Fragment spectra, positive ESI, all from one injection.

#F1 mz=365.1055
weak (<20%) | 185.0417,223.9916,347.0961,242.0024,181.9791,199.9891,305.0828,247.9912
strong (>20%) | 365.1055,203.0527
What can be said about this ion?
C12H22NaO11+; most likely C12H22O11 as [M+Na]+. No structure assigned. It comes off at 14 s.
Assigned peaks: 365.1055: C12H22NaO11+ precursor | 347.0961: C12H20NaO10+ loss of H2O | 203.0527: C6H12NaO6+ | 185.0417: C6H10NaO5+

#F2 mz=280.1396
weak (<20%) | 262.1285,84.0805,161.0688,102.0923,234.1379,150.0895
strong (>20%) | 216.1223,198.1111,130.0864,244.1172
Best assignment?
C11H22NO7+; most likely C11H21NO7 as [M+H]+. No structure assigned. Class: Carboxylic acids and derivatives. It comes off at 19 s.
Assigned peaks: 262.1285: C11H20NO6+ loss of H2O | 244.1172: C11H18NO5+ loss of 2 H2O | 216.1223: C10H18NO4+ loss of CH2O2 + H2O | 130.0864: C6H12NO2+ | 102.0923: C5H12NO+ | 84.0805: C5H10N+
Ranked candidates for C11H21NO7 [M+H]+: CC(C)C(NCC(=O)C(O)C(O)C(O)CO)C(=O)O (0.22) | N-(1-Deoxy-1-fructosyl)valine, CC(C)C(NCC1(O)OC(CO)C(O)C1O)C(=O)O (0.20) | N-(1-deoxy-fructopyranos-1-yl)-valine betaine, CC(C)C(NCC1(O)OCC(O)C(O)C1O)C(=O)O (0.19) | CC(C)C(NC(C=O)C(O)C(O)C(O)CO)C(=O)O (0.08) | something else (0.31)

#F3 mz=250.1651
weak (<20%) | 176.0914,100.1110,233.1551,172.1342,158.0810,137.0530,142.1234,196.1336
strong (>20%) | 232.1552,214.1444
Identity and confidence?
C11H24NO5+; most likely C11H23NO5 as [M+H]+. No structure assigned. Class: Organooxygen compounds. It comes off at 26 s.
Assigned peaks: 232.1552: C11H22NO4+ loss of H2O | 214.1444: C11H20NO3+ loss of 2 H2O | 196.1336: C11H18NO2+ loss of 3 H2O | 176.0914: C7H14NO4+ loss of C4H10O | 172.1342: C9H18NO2+ loss of C2H6O3 | 142.1234: C8H16NO+
Ranked candidates for C11H23NO5 [M+H]+: 3,4,5,6-tetrahydroxy-2-(pentylamino)hexanal, CCCCCNC(C=O)C(O)C(O)C(O)CO (0.09) | CC(C)CCNCC1OC(O)(CO)C(O)C1O (0.04) | CC(C)CCNC(C=O)C(O)C(O)C(O)CO (in silico) (0.03) | something else (0.84)

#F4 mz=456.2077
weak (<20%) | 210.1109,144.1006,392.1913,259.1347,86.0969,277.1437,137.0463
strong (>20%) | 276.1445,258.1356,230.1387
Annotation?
C18H34NO12+; most likely C18H33NO12 as [M+H]+. No structure assigned. It comes off at 23 s.
Assigned peaks: 392.1913: C17H30NO9+ loss of CH2O2 + H2O | 277.1437: C16H21O4+ | 276.1445: C12H22NO6+ | 230.1387: C11H20NO4+ | 86.0969: C5H12N+
Ranked candidates for C18H33NO12 [M+H]+: CC(C)CC(NCC1(O)OCC(O)C(OC2OC(CO)C(O)C(O)C2O)C1O)C(=O)O (0.23) | CC(C)CC(NCC1(O)OC(CO)C(OC2OC(CO)C(O)C(O)C2O)C1O)C(=O)O (0.13) | something else (0.64)

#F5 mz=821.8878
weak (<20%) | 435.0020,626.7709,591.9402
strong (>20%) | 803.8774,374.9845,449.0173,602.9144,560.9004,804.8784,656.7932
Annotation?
Formula C19H26I3N3O9, ion [M+H]+. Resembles Iohexol (O=C(NCC(O)CO)c1c(I)c(C(=O)NCC(O)CO)c(I)c(N(CC(O)CO)C(C)=O)c1I) but not peak for peak; possibly an isomer. Belongs to Benzene and substituted derivatives. It comes off at 26 s.

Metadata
Instrument: maXis
Preparation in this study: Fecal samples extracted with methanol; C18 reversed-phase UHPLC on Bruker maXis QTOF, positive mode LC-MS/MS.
Study design: Untargeted LC-MS/MS metabolomics of rhinoceros fecal extracts from a zoo, collected across many animals and time points. The design includes blanks, pooled QC, spiked QC and standard mixes.
Sample metadata: method: C18 UHPLC, Bruker maXis QTOF, positive mode; run type: pooled QC
Project: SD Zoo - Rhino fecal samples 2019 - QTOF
